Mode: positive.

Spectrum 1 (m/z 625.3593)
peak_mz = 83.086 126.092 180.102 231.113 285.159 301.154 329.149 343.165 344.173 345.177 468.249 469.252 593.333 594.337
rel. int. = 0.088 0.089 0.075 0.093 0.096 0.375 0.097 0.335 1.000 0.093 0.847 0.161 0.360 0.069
ann = [C6H11+] [C7H12NO+] [C10H14NO2+] [C13H15N2O2+] - [C17H21N2O3+] [C18H21N2O4+] [C19H23N2O4+] [C19H24N2O4+•] - [C26H34N3O5+] - [C33H45N4O6+] -
What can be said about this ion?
C34H49N4O7+; most likely C34H48N4O7 as [M+H]+. No structure assigned. Class: Tetrapyrroles and derivatives. Confidence 0.98. Elutes at 3.8 min.

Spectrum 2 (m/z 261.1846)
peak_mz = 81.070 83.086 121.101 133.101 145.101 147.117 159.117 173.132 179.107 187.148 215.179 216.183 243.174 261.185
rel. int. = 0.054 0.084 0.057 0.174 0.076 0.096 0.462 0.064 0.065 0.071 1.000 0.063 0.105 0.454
ann = [C6H9+] [C6H11+] - [C10H13+] [C11H13+] [C11H15+] [C12H15+] [C13H17+] [C11H15O2+] [C14H19+] [C16H23+] - [C17H23O+] [precursor]
Identity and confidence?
Level 3: related to the [M+H]+ ion of (5xi,9xi,13alpha)-Pimara-7,15-dien-18-oic acid, C=CC1(C)CCC2C(=CCC3C(C)(C(=O)O)CCCC23C)C1, with -C3H6 (-42.0470 Da). Formula C17H24O2, [M+H]+. The link is tentative. Elutes at 3.8 min.

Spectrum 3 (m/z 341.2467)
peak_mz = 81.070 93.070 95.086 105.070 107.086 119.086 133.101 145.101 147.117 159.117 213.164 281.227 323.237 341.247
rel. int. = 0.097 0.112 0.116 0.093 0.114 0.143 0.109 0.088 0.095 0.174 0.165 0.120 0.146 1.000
ann = [C6H9+] [C7H9+] [C7H11+] [C8H9+] [C8H11+] [C9H11+] [C10H13+] [C11H13+] [C11H15+] [C12H15+] [C16H21+] [C21H29+] [C23H31O+] [precursor]
Best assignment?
C23H33O2+; most likely C23H36O4 as [M+H-2H2O]+. No structure assigned. Class: Steroids and steroid derivatives. Confidence 0.83. Elutes at 3.9 min.
Structure candidates for C23H36O4 [M+H-2H2O]+, most likely first: CC(CC(=O)O)C1CCC2C3C=CC4CC(O)CCC4(C)C3CC(O)C12C, p=0.08; CC(CC(=O)O)C1C=CC2C3C(O)CC4CC(O)CCC4(C)C3CCC12C (in silico), p=0.03; not listed, p=0.89

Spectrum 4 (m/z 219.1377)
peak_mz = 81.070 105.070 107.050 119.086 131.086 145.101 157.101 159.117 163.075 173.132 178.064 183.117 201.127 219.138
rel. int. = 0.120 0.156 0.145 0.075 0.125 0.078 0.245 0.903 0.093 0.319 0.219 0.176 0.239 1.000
ann = [C6H9+] [C8H9+] [C7H7O+] [C9H11+] [C10H11+] [C11H13+] [C12H13+] [C12H15+] [C10H11O2+] [C13H17+] - [C14H15+] [C14H17O+] [precursor]
Annotation?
Ion formula C14H19O2+; adduct and structure open. Confidence 1.00. Elutes at 3.7 min.

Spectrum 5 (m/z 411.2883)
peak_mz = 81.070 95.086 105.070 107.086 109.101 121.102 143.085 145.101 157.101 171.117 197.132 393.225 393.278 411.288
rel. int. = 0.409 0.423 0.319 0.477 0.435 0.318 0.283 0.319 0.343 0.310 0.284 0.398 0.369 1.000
ann = [C6H9+] [C7H11+] [C8H9+] [C8H11+] [C8H13+] - [C11H11+] [C11H13+] [C12H13+] [C13H15+] [C15H17+] - - [precursor]
Identity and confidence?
Best ion formula, uncertain: C27H39O3+. Confidence 0.84. Elutes at 3.7 min.

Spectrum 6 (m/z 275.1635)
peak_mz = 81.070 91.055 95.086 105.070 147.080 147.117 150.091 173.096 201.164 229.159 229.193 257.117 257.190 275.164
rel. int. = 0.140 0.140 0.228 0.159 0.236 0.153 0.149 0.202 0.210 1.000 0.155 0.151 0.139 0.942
ann = [C6H9+] [C7H7+] [C7H11+] [C8H9+] [C10H11O+] [C11H15+] - [C12H13O+] [C15H21+] [C16H21O+] - - - [precursor]
Which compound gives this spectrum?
C17H23O3+; most likely C17H22O3 as [M+H]+. No structure assigned. Confidence 0.82. Elutes at 3.7 min.
Structure candidates for C17H22O3 [M+H]+, most likely first: Podocarpic acid, CC1(C(=O)O)CCCC2(C)c3cc(O)ccc3CCC12, p=0.40; CC12CCCC3(OC1=O)C2CC=C1CC(=O)CCC13C, p=0.04; not listed, p=0.56

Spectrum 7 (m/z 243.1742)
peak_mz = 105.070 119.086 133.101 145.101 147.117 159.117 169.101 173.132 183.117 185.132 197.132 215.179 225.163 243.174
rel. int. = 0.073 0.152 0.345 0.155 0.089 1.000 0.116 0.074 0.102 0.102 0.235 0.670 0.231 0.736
ann = [C8H9+] [C9H11+] [C10H13+] [C11H13+] [C11H15+] [C12H15+] [C13H13+] [C13H17+] [C14H15+] [C14H17+] [C15H17+] [C16H23+] [C17H21+] [precursor]
What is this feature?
Ion formula C17H23O+; adduct and structure open. Confidence 1.00. Elutes at 3.8 min.

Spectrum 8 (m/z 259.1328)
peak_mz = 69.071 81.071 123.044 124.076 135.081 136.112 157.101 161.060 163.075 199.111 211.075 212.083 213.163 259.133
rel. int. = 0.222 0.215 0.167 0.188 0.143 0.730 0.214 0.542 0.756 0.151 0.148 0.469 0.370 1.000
ann = [C5H9+] [C6H9+] [C7H7O2+] - [C9H11O+] - [C12H13+] [C10H9O2+] [C10H11O2+] [C14H15O+] [C14H11O2+] [C14H12O2+•] - [precursor]
Best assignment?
Ion formula C16H19O3+; adduct and structure open. Confidence 1.00. Elutes at 3.7 min.

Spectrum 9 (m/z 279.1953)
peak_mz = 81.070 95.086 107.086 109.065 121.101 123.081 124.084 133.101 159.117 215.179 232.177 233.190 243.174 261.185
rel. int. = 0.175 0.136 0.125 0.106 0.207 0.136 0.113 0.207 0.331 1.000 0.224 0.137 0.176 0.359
ann = [C6H9+] [C7H11+] [C8H11+] [C7H9O+] - [C8H11O+] - [C10H13+] [C12H15+] [C16H23+] - [C16H25O+] [C17H23O+] [C17H25O2+]
Best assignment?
C17H27O3+; most likely C17H26O3 as [M+H]+. No structure assigned. Confidence 0.75. Elutes at 3.8 min.

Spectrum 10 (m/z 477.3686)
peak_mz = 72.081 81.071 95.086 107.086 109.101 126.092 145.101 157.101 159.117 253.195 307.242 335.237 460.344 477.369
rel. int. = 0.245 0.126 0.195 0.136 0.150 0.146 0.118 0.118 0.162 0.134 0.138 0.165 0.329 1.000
ann = [C4H10N+] [C6H9+] [C7H11+] [C8H11+] [C8H13+] [C7H12NO+] [C11H13+] [C12H13+] [C12H15+] [C19H25+] - - [C28H46NO4+] [precursor]
What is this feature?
C28H49N2O4+; most likely C28H48N2O4 as [M+H]+. No structure assigned. Confidence 0.75. Elutes at 3.8 min.

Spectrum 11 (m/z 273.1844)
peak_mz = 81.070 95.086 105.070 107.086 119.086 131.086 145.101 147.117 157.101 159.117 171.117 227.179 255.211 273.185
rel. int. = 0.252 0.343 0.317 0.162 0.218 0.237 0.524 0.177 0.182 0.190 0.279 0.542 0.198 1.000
ann = [C6H9+] [C7H11+] [C8H9+] [C8H11+] [C9H11+] [C10H11+] [C11H13+] [C11H15+] [C12H13+] [C12H15+] [C13H15+] [C17H23+] - [precursor]
Annotation?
Ion formula C18H25O2+; adduct and structure open. Confidence 1.00. Elutes at 3.9 min.

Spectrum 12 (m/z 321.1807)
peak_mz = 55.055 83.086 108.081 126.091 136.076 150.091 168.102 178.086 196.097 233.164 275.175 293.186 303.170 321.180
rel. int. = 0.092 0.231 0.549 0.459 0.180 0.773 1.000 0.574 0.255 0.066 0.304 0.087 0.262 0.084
ann = [C4H7+] [C6H11+] [C7H10N+] [C7H12NO+] [C8H10NO+] [C9H12NO+] [C9H14NO2+] [C10H12NO2+] [C10H14NO3+] [C14H21N2O+] [C16H23N2O2+] [C16H25N2O3+] [C17H23N2O3+] [precursor]
Best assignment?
C17H25N2O4+; most likely C17H24N2O4 as [M+H]+. No structure assigned. Confidence 0.92. Elutes at 3.7 min.

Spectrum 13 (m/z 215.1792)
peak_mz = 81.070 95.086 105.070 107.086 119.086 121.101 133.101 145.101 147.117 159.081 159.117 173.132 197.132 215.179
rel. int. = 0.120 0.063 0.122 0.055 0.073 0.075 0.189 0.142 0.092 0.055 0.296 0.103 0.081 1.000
ann = [C6H9+] [C7H11+] [C8H9+] [C8H11+] [C9H11+] - [C10H13+] [C11H13+] [C11H15+] - [C12H15+] [C13H17+] - [precursor]
What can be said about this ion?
Ion formula C16H23+; adduct and structure open. Confidence 1.00. Elutes at 3.8 min.

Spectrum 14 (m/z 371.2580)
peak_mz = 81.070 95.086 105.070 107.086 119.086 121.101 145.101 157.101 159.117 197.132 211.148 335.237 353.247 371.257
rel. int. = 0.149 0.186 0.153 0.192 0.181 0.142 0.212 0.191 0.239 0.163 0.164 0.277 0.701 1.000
ann = [C6H9+] [C7H11+] [C8H9+] [C8H11+] [C9H11+] - [C11H13+] [C12H13+] [C12H15+] [C15H17+] [C16H19+] [C24H31O+] [C24H33O2+] [precursor]
Identity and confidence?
Ion formula C24H35O3+; adduct and structure open. Class: Steroids and steroid derivatives. Confidence 1.00. Elutes at 3.7 min.

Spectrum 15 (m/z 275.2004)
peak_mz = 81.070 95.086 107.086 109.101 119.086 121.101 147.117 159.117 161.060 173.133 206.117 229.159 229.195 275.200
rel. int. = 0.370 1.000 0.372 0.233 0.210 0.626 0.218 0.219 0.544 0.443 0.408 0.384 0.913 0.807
ann = [C6H9+] [C7H11+] [C8H11+] [C8H13+] [C9H11+] - [C11H15+] [C12H15+] [C10H9O2+] [C13H17+] - [C16H21O+] [C17H25+] [precursor]
Annotation?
Ion formula C18H27O2+; adduct and structure open. Confidence 1.00. Elutes at 3.8 min.

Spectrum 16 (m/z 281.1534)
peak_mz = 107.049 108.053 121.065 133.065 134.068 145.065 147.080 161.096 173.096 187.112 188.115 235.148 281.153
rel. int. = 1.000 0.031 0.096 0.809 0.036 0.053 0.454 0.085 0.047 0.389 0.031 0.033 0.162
ann = [C7H7O+] - [C8H9O+] [C9H9O+] - [C10H9O+] [C10H11O+] [C11H13O+] [C12H13O+] [C13H15O+] - - [precursor]
Identity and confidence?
Ion formula C19H21O2+; adduct and structure open. Confidence 0.98. Elutes at 3.7 min.

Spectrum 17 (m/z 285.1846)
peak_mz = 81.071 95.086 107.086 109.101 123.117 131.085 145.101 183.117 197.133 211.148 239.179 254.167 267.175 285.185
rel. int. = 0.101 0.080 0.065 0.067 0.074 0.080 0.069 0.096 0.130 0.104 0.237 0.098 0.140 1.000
ann = [C6H9+] [C7H11+] [C8H11+] [C8H13+] [C9H15+] [C10H11+] [C11H13+] [C14H15+] [C15H17+] [C16H19+] [C18H23+] [C18H22O+•] [C19H23O+] [precursor]
What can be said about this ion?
Ion formula C19H25O2+; adduct and structure open. Confidence 1.00. Elutes at 3.8 min.

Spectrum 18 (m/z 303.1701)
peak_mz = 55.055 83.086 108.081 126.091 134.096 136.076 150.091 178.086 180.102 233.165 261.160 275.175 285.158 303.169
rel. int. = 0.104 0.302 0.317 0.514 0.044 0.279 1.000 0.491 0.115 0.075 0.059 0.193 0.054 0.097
ann = [C4H7+] [C6H11+] [C7H10N+] [C7H12NO+] [C9H12N+] [C8H10NO+] [C9H12NO+] [C10H12NO2+] [C10H14NO2+] [C14H21N2O+] [C15H21N2O2+] [C16H23N2O2+] - [precursor]
What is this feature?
Ion formula C17H23N2O3+; adduct and structure open. Confidence 0.99. Elutes at 3.6 min.

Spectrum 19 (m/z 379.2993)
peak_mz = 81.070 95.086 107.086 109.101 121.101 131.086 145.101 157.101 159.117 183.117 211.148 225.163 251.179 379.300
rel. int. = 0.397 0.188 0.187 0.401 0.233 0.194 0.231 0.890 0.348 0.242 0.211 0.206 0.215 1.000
ann = [C6H9+] [C7H11+] [C8H11+] [C8H13+] - [C10H11+] [C11H13+] [C12H13+] [C12H15+] [C14H15+] [C16H19+] [C17H21+] [C19H23+] [precursor]
Best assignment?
Ion formula C27H39O+; adduct and structure open. Class: Steroids and steroid derivatives. Confidence 1.00. Elutes at 3.9 min.

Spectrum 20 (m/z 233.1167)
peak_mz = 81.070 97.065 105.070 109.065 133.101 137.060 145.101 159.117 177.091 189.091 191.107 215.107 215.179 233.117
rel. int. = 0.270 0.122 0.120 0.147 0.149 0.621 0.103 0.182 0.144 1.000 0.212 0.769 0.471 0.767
ann = [C6H9+] [C6H9O+] [C8H9+] [C7H9O+] [C10H13+] [C8H9O2+] [C11H13+] [C12H15+] [C11H13O2+] [C12H13O2+] [C12H15O2+] [C14H15O2+] - [precursor]
What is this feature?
Ion formula C14H17O3+; adduct and structure open. Confidence 1.00. Elutes at 3.9 min.

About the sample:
Species: Rattus norvegicus
MS platform: Q Exactive
Sample metadata: treatment: prebiotic diet (GOS and polydextrose); latitude and longitude as deposited: 42.06 N, 87.67 W; method: C18 reverse phase, positive mode, Q Exactive; strain: Sprague Dawley; extract: methanol-water methanol-water (1:1); time: time point 2; material: feces
Title: ONR Primary - Stool and Plasma
Accession: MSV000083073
